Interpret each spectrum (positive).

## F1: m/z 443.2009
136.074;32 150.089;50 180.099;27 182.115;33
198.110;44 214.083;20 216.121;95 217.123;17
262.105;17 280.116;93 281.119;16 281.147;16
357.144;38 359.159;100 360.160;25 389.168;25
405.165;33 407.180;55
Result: Ion C20H31N2O9+, likely [M+H]+ of C20H30N2O9; structure open. Likely class: Carboxylic acids and derivatives. Estimated probability 0.97. RT = 39 s.
Annotated peaks: 407.180 C20H27N2O7+ loss of 2 H2O; 389.168 C20H25N2O6+ loss of 3 H2O; 359.159 C19H23N2O5+ loss of CH8O4; 357.144 C19H21N2O5+ loss of CH10O4; 281.147 C14H21N2O4+; 280.116 C14H18NO5+; 262.105 C14H16NO4+; 216.121 C10H18NO4+; 214.083 C13H12NO2+; 198.110 C10H16NO3+; 182.115 C10H16NO2+; 180.099 C10H14NO2+; 150.089 C9H12NO+; 136.074 C8H10NO+
Chance of each structure for C20H30N2O9 [M+H]+: CC(C)C(NCC1(O)OCC(O)C(O)C1O)C(=O)NC(Cc1ccc(O)cc1)C(=O)O, p=0.19; CC(C)C(NCC(=O)C(O)C(O)C(O)CO)C(=O)NC(Cc1ccc(O)cc1)C(=O)O (in silico), p=0.05; not listed, p=0.76

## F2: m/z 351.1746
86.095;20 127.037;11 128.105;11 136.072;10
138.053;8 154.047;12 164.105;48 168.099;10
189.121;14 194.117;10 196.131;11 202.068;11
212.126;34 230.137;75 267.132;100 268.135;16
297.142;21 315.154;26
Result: Ion C14H27N2O8+, likely [M+H]+ of C14H26N2O8; structure open. Estimated probability 0.99. RT = 27 s.
Annotated peaks: 315.154 C14H23N2O6+ loss of 2 H2O; 297.142 C14H21N2O5+ loss of 3 H2O; 267.132 C13H19N2O4+ loss of CH8O4; 230.137 C11H20NO4+; 212.126 C11H18NO3+; 202.068 C8H12NO5+; 196.131 C11H18NO2+; 194.117 C11H16NO2+; 189.121 C8H17N2O3+; 168.099 C9H14NO2+; 164.105 C10H14NO+; 154.047 C7H8NO3+; 138.053 C7H8NO2+; 128.105 C7H14NO+; 127.037 C6H7O3+; 86.095 C5H12N+
Chance of each structure for C14H26N2O8 [M+H]+: CC(C)CC(NCC(=O)C(O)C(O)C(O)CO)C(=O)NCC(=O)O (in silico), p=0.10; CCC(C)C(NCC(=O)C(O)C(O)C(O)CO)C(=O)NCC(=O)O (in silico), p=0.04; not listed, p=0.86

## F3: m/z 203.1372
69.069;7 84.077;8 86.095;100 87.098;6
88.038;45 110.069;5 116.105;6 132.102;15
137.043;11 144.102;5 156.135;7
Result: Ion C9H19N2O3+, likely [M+H]+ of C9H18N2O3; structure open. Likely class: Carboxylic acids and derivatives. Estimated probability 0.92. RT = 35 s.
Annotated peaks: 132.102 C6H14NO2+ loss of C3H5NO; 116.105 C6H14NO+ loss of C3H5NO2; 88.038 C3H6NO2+; 86.095 C5H12N+; 69.069 C5H9+
Chance of each structure for C9H18N2O3 [M+H]+: Ala-Leu, CC(C)CC(NC(=O)C(C)N)C(=O)O, p=0.50; Ala-Ile, CCC(C)C(NC(=O)C(C)N)C(=O)O, p=0.10; not listed, p=0.40

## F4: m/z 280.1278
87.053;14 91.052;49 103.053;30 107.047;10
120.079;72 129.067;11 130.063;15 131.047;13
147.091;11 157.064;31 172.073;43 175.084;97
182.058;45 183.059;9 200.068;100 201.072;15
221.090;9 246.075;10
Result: [M+H]+ of C13H17N3O4. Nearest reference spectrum asparaginyl-phenylalanine, NC(=O)CC(N)C(=O)NC(Cc1ccccc1)C(=O)O; the fit is partial, so an isomer is as likely. RT = 53 s.
Annotated peaks: 221.090 C11H13N2O3+ loss of C2H5NO; 200.068 C12H10NO2+ loss of CH8N2O2; 182.058 C12H8NO+ loss of CH10N2O3; 175.084 C10H11N2O+; 172.073 C11H10NO+; 157.064 C11H9O+; 147.091 C9H11N2+; 131.047 C9H7O+; 130.063 C9H8N+; 120.079 C8H10N+; 107.047 C7H7O+; 103.053 C8H7+; 91.052 C7H7+; 87.053 C3H7N2O+

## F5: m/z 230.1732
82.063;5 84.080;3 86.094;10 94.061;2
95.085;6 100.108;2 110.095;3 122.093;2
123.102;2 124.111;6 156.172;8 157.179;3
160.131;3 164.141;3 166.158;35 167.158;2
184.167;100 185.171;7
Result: Ion C12H24NO3+, likely [M+H]+ of C12H23NO3; structure open. Likely class: Carboxylic acids and derivatives. Estimated probability 0.95. RT = 183 s.
Annotated peaks: 184.167 C11H22NO+ loss of CH2O2; 166.158 C11H20N+ loss of CH2O2 + H2O; 156.172 C10H22N+ loss of C2H2O3; 124.111 C8H14N+; 95.085 C7H11+; 86.094 C5H12N+; 82.063 C5H8N+

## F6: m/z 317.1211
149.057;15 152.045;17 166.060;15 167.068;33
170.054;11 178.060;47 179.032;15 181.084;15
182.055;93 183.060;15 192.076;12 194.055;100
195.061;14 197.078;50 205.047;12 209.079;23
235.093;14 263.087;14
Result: Ion C14H21O8+, likely [M+H]+ of C14H20O8; structure open. Estimated probability 0.93. RT = 153 s.
Annotated peaks: 263.087 C14H15O5+ loss of 3 H2O; 235.093 C13H15O4+ loss of CH6O4; 209.079 C11H13O4+; 205.047 C11H9O4+; 197.078 C10H13O4+; 181.084 C10H13O3+; 167.068 C9H11O3+; 149.057 C9H9O2+

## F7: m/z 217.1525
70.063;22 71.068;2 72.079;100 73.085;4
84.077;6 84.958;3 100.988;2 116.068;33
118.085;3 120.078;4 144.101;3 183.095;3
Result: Ion C10H21N2O3+, likely [M+H]+ of C10H20N2O3; structure open. Likely class: Carboxylic acids and derivatives. Estimated probability 0.97. RT = 27 s.
Annotated peaks: 120.078 C8H10N+ loss of C2H11NO3; 116.068 C5H10NO2+; 72.079 C4H10N+; 70.063 C4H8N+
Chance of each structure for C10H20N2O3 [M+H]+: Valylvaline, CC(C)C(N)C(=O)NC(C(=O)O)C(C)C, p=0.16; not listed, p=0.84

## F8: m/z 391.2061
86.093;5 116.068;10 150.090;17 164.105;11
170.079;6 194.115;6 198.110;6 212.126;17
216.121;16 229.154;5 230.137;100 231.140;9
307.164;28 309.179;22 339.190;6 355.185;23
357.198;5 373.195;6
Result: Ion C17H31N2O8+, likely [M+H]+ of C17H30N2O8; structure open. Estimated probability 0.91. RT = 97 s.
Annotated peaks: 373.195 C17H29N2O7+ loss of H2O; 355.185 C17H27N2O6+ loss of 2 H2O; 309.179 C16H25N2O4+ loss of CH6O4; 307.164 C16H23N2O4+ loss of CH8O4; 230.137 C11H20NO4+; 229.154 C11H21N2O3+; 216.121 C10H18NO4+; 212.126 C11H18NO3+; 198.110 C10H16NO3+; 194.115 C11H16NO2+; 170.079 C8H12NO3+; 164.105 C10H14NO+; 150.090 C9H12NO+; 116.068 C5H10NO2+
Chance of each structure for C17H30N2O8 [M+H]+: CC(C)CC(NCC(=O)C(O)C(O)C(O)CO)C(=O)N1CCCC1C(=O)O (in silico), p=0.17; CCC(C)C(NCC(=O)C(O)C(O)C(O)CO)C(=O)N1CCCC1C(=O)O (in silico), p=0.03; not listed, p=0.80

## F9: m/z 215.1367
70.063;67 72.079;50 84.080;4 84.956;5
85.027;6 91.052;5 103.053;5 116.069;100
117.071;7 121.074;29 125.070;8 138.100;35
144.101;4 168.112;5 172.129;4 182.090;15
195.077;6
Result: Ion C10H19N2O3+, likely [M+H]+ of C10H18N2O3; structure open. Estimated probability 0.95. RT = 26 s.
Annotated peaks: 144.101 C7H14NO2+ loss of C3H5NO; 125.070 C6H9N2O+ loss of C4H10O2; 121.074 C7H9N2+ loss of C3H10O3; 116.069 C5H10NO2+ loss of C5H9NO; 103.053 C8H7+; 91.052 C7H7+; 85.027 C4H5O2+; 84.080 C5H10N+; 72.079 C4H10N+; 70.063 C4H8N+

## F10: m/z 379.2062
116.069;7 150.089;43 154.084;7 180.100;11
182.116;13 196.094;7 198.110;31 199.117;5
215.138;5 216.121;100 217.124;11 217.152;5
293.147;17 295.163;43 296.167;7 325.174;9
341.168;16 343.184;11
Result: Ion C16H31N2O8+, likely [M+H]+ of C16H30N2O8; structure open. Estimated probability 0.99. RT = 31 s.
Annotated peaks: 343.184 C16H27N2O6+ loss of 2 H2O; 325.174 C16H25N2O5+ loss of 3 H2O; 295.163 C15H23N2O4+ loss of CH8O4; 293.147 C15H21N2O4+ loss of CH10O4; 217.152 C10H21N2O3+; 216.121 C10H18NO4+; 215.138 C10H19N2O3+; 198.110 C10H16NO3+; 196.094 C10H14NO3+; 182.116 C10H16NO2+; 180.100 C10H14NO2+; 154.084 C8H12NO2+; 150.089 C9H12NO+; 116.069 C5H10NO2+
Chance of each structure for C16H30N2O8 [M+H]+: CC(C)C(NC(=O)C(NCC(=O)C(O)C(O)C(O)CO)C(C)C)C(=O)O (in silico), p=0.10; CC(C)C(NC(=O)C(NCC1(O)OCC(O)C(O)C1O)C(C)C)C(=O)O (in silico), p=0.04; not listed, p=0.86

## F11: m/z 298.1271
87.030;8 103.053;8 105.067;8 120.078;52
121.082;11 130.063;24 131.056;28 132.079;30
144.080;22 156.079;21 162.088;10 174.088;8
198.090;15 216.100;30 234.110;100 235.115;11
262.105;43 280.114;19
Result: Ion C14H20NO6+, likely [M+H]+ of C14H19NO6; structure open. Estimated probability 0.99. RT = 36 s.
Annotated peaks: 280.114 C14H18NO5+ loss of H2O; 262.105 C14H16NO4+ loss of 2 H2O; 234.110 C13H16NO3+ loss of CH2O2 + H2O; 216.100 C13H14NO2+ loss of CH6O4; 198.090 C13H12NO+; 174.088 C11H12NO+; 162.088 C10H12NO+; 156.079 C11H10N+; 144.080 C10H10N+; 132.079 C9H10N+; 130.063 C9H8N+; 120.078 C8H10N+; 105.067 C8H9+; 103.053 C8H7+
Chance of each structure for C14H19NO6 [M+H]+: O=C(O)C(Cc1ccccc1)NCC1(O)OCC(O)C1O, p=0.28; O=CC(NC(Cc1ccccc1)C(=O)O)C(O)C(O)CO (in silico), p=0.05; O=C(O)C(Cc1ccccc1)N=CC(O)C(O)C(O)CO (in silico), p=0.03; not listed, p=0.64

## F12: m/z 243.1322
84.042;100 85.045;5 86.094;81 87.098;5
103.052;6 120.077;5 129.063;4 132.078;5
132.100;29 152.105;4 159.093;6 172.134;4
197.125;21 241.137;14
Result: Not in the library, but it fragments like Pyroglutamylvaline (CC(C)C(NC(=O)C1CCC(=O)N1)C(=O)O) offset by +14.0157 = +CH2. Formula C11H18N2O4, [M+H]+. The scaffold is a hypothesis. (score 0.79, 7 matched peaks). RT = 159 s.
Annotated peaks: 197.125 C10H17N2O2+ loss of CH2O2; 152.105 C9H14NO+ loss of C2H5NO3; 132.100 C6H14NO2+; 129.063 C5H9N2O2+; 86.094 C5H12N+; 84.042 C4H6NO+

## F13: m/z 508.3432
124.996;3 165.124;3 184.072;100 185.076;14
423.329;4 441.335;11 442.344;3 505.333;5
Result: Lipid LPC 17:1 (C25H50NO7P, [M+H]+); chains and positions are not fixed. Estimated probability 0.91. RT = 376 s

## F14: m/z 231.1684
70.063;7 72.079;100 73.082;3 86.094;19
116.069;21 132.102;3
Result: Ion C11H23N2O3+, likely [M+H]+ of C11H22N2O3; structure open. Likely class: Carboxylic acids and derivatives. Estimated probability 0.99. RT = 77 s.
Annotated peaks: 116.069 C5H10NO2+; 86.094 C5H12N+; 72.079 C4H10N+; 70.063 C4H8N+

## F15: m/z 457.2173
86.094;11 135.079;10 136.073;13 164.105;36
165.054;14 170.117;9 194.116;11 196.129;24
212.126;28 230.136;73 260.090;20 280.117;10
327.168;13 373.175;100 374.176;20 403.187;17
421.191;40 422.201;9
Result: Ion C21H33N2O9+, likely [M+H]+ of C21H32N2O9; structure open. Estimated probability 0.94. RT = 84 s.
Annotated peaks: 421.191 C21H29N2O7+ loss of 2 H2O; 403.187 C19H31O9+ loss of C2H2N2; 373.175 C20H25N2O5+ loss of CH8O4; 327.168 C19H23N2O3+; 280.117 C14H18NO5+; 230.136 C11H20NO4+; 212.126 C11H18NO3+; 196.129 C11H18NO2+; 194.116 C11H16NO2+; 170.117 C9H16NO2+; 165.054 C9H9O3+; 164.105 C10H14NO+; 136.073 C8H10NO+; 135.079 C9H11O+; 86.094 C5H12N+

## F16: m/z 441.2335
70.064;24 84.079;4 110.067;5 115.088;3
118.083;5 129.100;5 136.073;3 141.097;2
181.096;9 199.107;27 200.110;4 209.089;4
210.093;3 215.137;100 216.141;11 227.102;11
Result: Ion C20H33N4O7+, likely [M+H]+ of C20H32N4O7; structure open. Estimated probability 0.97. RT = 136 s.
Annotated peaks: 215.137 C10H19N2O3+; 199.107 C9H15N2O3+; 181.096 C9H13N2O2+; 129.100 C6H13N2O+; 84.079 C5H10N+; 70.064 C4H8N+
Chance of each structure for C20H32N4O7 [M+H]+: CC(C)C(NC(=O)C1CCCN1C(=O)C(CCC(=O)O)NC(=O)C1CCCN1)C(=O)O (in silico), p=0.17; CC(C)C(NC(=O)C1CCCN1C(=O)C1CCCN1C(=O)C(N)CCC(=O)O)C(=O)O (in silico), p=0.05; not listed, p=0.78

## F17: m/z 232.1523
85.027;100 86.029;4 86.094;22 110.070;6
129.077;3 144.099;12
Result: Composition C11H22NO4+; not identified further. Estimated probability 1.00. RT = 46 s.
Annotated peaks: 144.099 C7H14NO2+ loss of C4H8O2; 86.094 C5H12N+; 85.027 C4H5O2+

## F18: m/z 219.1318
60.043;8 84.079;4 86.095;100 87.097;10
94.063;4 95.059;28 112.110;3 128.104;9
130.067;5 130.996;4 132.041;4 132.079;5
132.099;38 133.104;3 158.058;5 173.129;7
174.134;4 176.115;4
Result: Composition C9H19N2O4+; not identified further. Estimated probability 1.00. RT = 35 s.
Annotated peaks: 132.099 C6H14NO2+ loss of C3H5NO2; 128.104 C7H14NO+ loss of C2H5NO3; 95.059 C5H7N2+; 94.063 C6H8N+; 86.095 C5H12N+; 84.079 C5H10N+; 60.043 C2H6NO+

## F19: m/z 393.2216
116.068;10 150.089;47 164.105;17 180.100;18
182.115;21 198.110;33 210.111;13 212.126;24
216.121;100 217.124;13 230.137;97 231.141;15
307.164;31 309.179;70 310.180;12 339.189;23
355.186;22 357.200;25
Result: Ion C17H33N2O8+, likely [M+H]+ of C17H32N2O8; structure open. Estimated probability 0.97. RT = 84 s.
Annotated peaks: 357.200 C17H29N2O6+ loss of 2 H2O; 339.189 C17H27N2O5+ loss of 3 H2O; 309.179 C16H25N2O4+ loss of CH8O4; 307.164 C16H23N2O4+ loss of CH10O4; 230.137 C11H20NO4+; 216.121 C10H18NO4+; 212.126 C11H18NO3+; 210.111 C11H16NO3+; 198.110 C10H16NO3+; 182.115 C10H16NO2+; 180.100 C10H14NO2+; 164.105 C10H14NO+; 150.089 C9H12NO+; 116.068 C5H10NO2+

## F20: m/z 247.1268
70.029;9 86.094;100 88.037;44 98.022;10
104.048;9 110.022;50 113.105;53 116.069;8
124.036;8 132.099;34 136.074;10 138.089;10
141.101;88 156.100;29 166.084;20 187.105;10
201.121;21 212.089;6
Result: [M+H]+ of C10H18N2O5. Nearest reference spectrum aspartylleucine, CC(C)CC(NC(=O)C(N)CC(=O)O)C(=O)O; the fit is partial, so an isomer is as likely. RT = 43 s.
Annotated peaks: 212.089 C10H14NO4+ loss of H2O + NH3; 201.121 C9H17N2O3+ loss of CH2O2; 187.105 C8H15N2O3+ loss of C2H4O2; 166.084 C9H12NO2+ loss of CH7NO3; 156.100 C8H14NO2+ loss of C2H5NO3; 141.101 C7H13N2O+; 132.099 C6H14NO2+; 116.069 C5H10NO2+; 113.105 C6H13N2+; 110.022 C5H4NO2+; 104.048 C7H6N+; 98.022 C4H4NO2+; 88.037 C3H6NO2+; 86.094 C5H12N+; 70.029 C3H4NO+

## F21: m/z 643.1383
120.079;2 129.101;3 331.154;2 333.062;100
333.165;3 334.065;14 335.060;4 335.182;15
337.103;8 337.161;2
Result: Composition C24H28N8NaO8S2+; not identified further. Estimated probability 0.98. RT = 234 s

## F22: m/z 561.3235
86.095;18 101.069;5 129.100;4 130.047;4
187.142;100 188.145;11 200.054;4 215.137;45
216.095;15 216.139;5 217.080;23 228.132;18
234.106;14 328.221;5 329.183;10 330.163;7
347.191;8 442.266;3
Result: Ion C24H45N6O9+, likely [M+H]+ of C24H44N6O9; structure open. Likely class: Carboxylic acids and derivatives. Estimated probability 0.98. RT = 165 s.
Annotated peaks: 347.191 C14H27N4O6+; 330.163 C14H24N3O6+; 234.106 C8H16N3O5+; 228.132 C10H18N3O3+; 216.095 C8H14N3O4+; 215.137 C10H19N2O3+; 187.142 C9H19N2O2+; 101.069 C4H9N2O+; 86.095 C5H12N+

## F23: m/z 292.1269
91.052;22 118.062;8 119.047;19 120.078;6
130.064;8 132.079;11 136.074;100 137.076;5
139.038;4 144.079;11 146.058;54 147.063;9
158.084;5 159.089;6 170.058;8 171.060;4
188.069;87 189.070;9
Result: Composition C14H18N3O4+; not identified further. Estimated probability 0.99. RT = 95 s.
Annotated peaks: 188.069 C11H10NO2+; 170.058 C11H8NO+; 159.089 C10H11N2+; 146.058 C9H8NO+; 144.079 C10H10N+; 136.074 C8H10NO+; 132.079 C9H10N+; 130.064 C9H8N+; 120.078 C8H10N+; 119.047 C8H7O+; 118.062 C8H8N+; 91.052 C7H7+
Chance of each structure for C14H17N3O4 [M+H]+: NC(CO)C(=O)NC(Cc1c[nH]c2ccccc12)C(=O)O, p=0.30; Trp-Ser, NC(Cc1c[nH]c2ccccc12)C(=O)NC(CO)C(=O)O, p=0.03; not listed, p=0.67

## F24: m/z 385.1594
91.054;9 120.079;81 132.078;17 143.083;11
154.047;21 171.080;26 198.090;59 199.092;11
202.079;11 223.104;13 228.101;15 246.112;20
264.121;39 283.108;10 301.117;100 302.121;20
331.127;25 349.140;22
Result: Ion C17H25N2O8+, likely [M+H]+ of C17H24N2O8; structure open. Estimated probability 0.99. RT = 47 s.
Annotated peaks: 331.127 C17H19N2O5+ loss of 3 H2O; 301.117 C16H17N2O4+ loss of CH8O4; 283.108 C9H19N2O8+; 264.121 C14H18NO4+; 246.112 C14H16NO3+; 228.101 C14H14NO2+; 223.104 C11H15N2O3+; 198.090 C13H12NO+; 171.080 C12H11O+; 154.047 C7H8NO3+; 143.083 C11H11+; 132.078 C9H10N+; 120.079 C8H10N+; 91.054 C7H7+
Chance of each structure for C17H24N2O8 [M+H]+: O=C(O)CNC(=O)C(Cc1ccccc1)NCC(=O)C(O)C(O)C(O)CO (in silico), p=0.09; O=C(O)CNC(=O)C(Cc1ccccc1)NCC1(O)OC(CO)C(O)C1O (in silico), p=0.06; not listed, p=0.85

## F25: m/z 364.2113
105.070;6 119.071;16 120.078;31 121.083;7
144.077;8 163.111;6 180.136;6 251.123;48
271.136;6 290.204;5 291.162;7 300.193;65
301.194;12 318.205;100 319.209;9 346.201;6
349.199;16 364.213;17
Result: Ion C20H30NO5+, likely [M+H]+ of C20H29NO5; structure open. Estimated probability 0.82. RT = 229 s.
Annotated peaks: 346.201 C20H28NO4+ loss of H2O; 318.205 C19H28NO3+ loss of CH2O2; 300.193 C19H26NO2+ loss of CH2O2 + H2O; 251.123 C14H19O4+; 180.136 C11H18NO+; 163.111 C11H15O+; 144.077 C10H10N+; 120.078 C8H10N+; 105.070 C8H9+
Chance of each structure for C20H29NO5 [M+H]+: O=C(O)CCCCCCCCCC(=O)NC(Cc1ccccc1)C(=O)O (in silico), p=0.14; not listed, p=0.86

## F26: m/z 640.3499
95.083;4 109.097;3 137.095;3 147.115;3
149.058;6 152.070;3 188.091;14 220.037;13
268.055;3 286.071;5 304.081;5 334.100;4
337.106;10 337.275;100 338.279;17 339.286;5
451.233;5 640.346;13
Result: Ion C29H55NO12P+, likely [M+H]+ of C29H54NO12P; structure open. Likely class: Glycerophospholipids. Estimated probability 0.94. RT = 361 s.
Annotated peaks: 188.091 C8H14NO4+; 149.058 C9H9O2+
Chance of each structure for C29H54NO12P [M+H]+: CCCCCC=CCC=CCCCCCCCC(=O)OC(CO)COP(=O)(O)OCCNCC1(O)OCC(O)C(O)C1O, p=0.19; CCCCCC=CCC=CCCCCCCCC(=O)OCC(O)COP(=O)(O)OCCNCC1(O)OCC(O)C(O)C1O, p=0.18; not listed, p=0.63

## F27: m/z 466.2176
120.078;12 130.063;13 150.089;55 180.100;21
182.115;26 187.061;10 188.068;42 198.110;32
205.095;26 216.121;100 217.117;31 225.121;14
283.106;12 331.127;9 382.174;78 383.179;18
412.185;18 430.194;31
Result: Ion C22H32N3O8+, likely [M+H]+ of C22H31N3O8; structure open. Estimated probability 0.97. RT = 156 s.
Annotated peaks: 430.194 C22H28N3O6+ loss of 2 H2O; 412.185 C22H26N3O5+ loss of 3 H2O; 382.174 C21H24N3O4+ loss of CH8O4; 331.127 C17H19N2O5+; 225.121 C11H17N2O3+; 217.117 C9H17N2O4+; 216.121 C10H18NO4+; 205.095 C11H13N2O2+; 198.110 C10H16NO3+; 188.068 C11H10NO2+; 182.115 C10H16NO2+; 180.100 C10H14NO2+; 150.089 C9H12NO+; 130.063 C9H8N+; 120.078 C8H10N+
Chance of each structure for C22H31N3O8 [M+H]+: CC(C)C(NCC(=O)C(O)C(O)C(O)CO)C(=O)NC(Cc1c[nH]c2ccccc12)C(=O)O (in silico), p=0.12; CC(C)C(NCC1(O)OC(CO)C(O)C1O)C(=O)NC(Cc1c[nH]c2ccccc12)C(=O)O (in silico), p=0.07; not listed, p=0.81

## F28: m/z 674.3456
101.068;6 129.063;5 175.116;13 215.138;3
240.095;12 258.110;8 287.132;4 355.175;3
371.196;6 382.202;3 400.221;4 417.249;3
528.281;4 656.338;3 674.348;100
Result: Ion C38H46F2N5O4+; neutral C38H45F2N5O4, RDBE 18; structure open. RT = 117 s.
Annotated peaks: 674.348 precursor; 656.338 C38H44F2N5O3+ loss of H2O; 287.132 C17H17F2N2+; 240.095 C10H14N3O4+; 175.116 C6H15N4O2+

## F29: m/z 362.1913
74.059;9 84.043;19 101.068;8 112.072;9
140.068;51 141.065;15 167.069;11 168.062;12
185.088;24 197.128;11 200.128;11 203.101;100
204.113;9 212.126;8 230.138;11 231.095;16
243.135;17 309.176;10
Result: Ion C15H28N3O7+, likely [M+H]+ of C15H27N3O7; structure open. Estimated probability 0.94. RT = 79 s.
Annotated peaks: 231.095 C9H15N2O5+; 212.126 C11H18NO3+; 203.101 C8H15N2O4+; 197.128 C10H17N2O2+; 168.062 C8H10NO3+; 167.069 C9H11O3+; 141.065 C6H9N2O2+; 140.068 C7H10NO2+; 84.043 C4H6NO+; 74.059 C3H8NO+
Chance of each structure for C15H27N3O7 [M+H]+: Thr-Glu-Leu, CC(C)CC(NC(=O)C(CCC(=O)O)NC(=O)C(N)C(C)O)C(=O)O, p=0.07; Thr-Glu-Ile, CCC(C)C(NC(=O)C(CCC(=O)O)NC(=O)C(N)C(C)O)C(=O)O, p=0.04; not listed, p=0.89

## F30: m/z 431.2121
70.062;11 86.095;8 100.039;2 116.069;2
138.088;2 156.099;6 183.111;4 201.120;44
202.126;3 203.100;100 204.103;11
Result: Ion C18H31N4O8+, likely [M+H]+ of C18H30N4O8; structure open. Estimated probability 0.97. RT = 82 s.
Annotated peaks: 203.100 C8H15N2O4+; 201.120 C9H17N2O3+; 156.099 C8H14NO2+; 86.095 C5H12N+
Chance of each structure for C18H30N4O8 [M+H]+: CCC(C)C(NC(=O)C(N)CC(=O)O)C(=O)N1CCCC1C(=O)NC(CO)C(=O)O (in silico), p=0.11; CC(C)CC(NC(=O)C(N)CC(=O)O)C(=O)N1CCCC1C(=O)NC(CO)C(=O)O (in silico), p=0.06; not listed, p=0.83

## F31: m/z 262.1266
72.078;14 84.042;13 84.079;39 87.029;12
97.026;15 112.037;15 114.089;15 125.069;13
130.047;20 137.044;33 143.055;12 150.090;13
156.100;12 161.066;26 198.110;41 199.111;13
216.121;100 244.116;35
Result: Composition C11H20NO6+; not identified further. Estimated probability 0.99. RT = 19 s.
Annotated peaks: 244.116 C11H18NO5+ loss of H2O; 216.121 C10H18NO4+ loss of CH2O2; 198.110 C10H16NO3+ loss of CH2O2 + H2O; 156.100 C8H14NO2+; 150.090 C9H12NO+; 137.044 C4H9O5+; 130.047 C5H8NO3+; 114.089 C6H12NO+; 112.037 C5H6NO2+; 97.026 C5H5O2+; 84.079 C5H10N+; 84.042 C4H6NO+; 72.078 C4H10N+
Chance of each structure for C11H21NO7 [M+H-H2O]+: CC(C)C(NCC(=O)C(O)C(O)C(O)CO)C(=O)O, p=0.14; N-(1-deoxy-fructopyranos-1-yl)-valine betaine, CC(C)C(NCC1(O)OCC(O)C(O)C1O)C(=O)O, p=0.08; N-(1-Deoxy-1-fructosyl)valine, CC(C)C(NCC1(O)OC(CO)C(O)C1O)C(=O)O, p=0.07; not listed, p=0.71

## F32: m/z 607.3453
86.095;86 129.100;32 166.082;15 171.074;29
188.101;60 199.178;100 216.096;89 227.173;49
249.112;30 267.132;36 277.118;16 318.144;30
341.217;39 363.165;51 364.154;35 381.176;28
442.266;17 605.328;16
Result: Ion C29H47N6O8+, likely [M+H]+ of C29H46N6O8; structure open. Estimated probability 0.96. RT = 197 s.
Annotated peaks: 381.176 C17H25N4O6+; 363.165 C17H23N4O5+; 227.173 C12H23N2O2+; 216.096 C8H14N3O4+; 199.178 C11H23N2O+; 188.101 C7H14N3O3+; 171.074 C7H11N2O3+; 129.100 C6H13N2O+; 86.095 C5H12N+

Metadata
Organism or sample type: Homo sapiens
Acquired on: maXis
Preparation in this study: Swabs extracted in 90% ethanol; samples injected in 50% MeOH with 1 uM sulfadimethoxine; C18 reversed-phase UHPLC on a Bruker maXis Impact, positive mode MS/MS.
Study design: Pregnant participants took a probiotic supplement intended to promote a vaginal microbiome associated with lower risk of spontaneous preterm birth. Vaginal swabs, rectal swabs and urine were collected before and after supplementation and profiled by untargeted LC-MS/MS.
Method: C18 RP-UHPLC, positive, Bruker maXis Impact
Material: vaginal swab
Treatment: before probiotic supplement
Clinical group: pregnant
Data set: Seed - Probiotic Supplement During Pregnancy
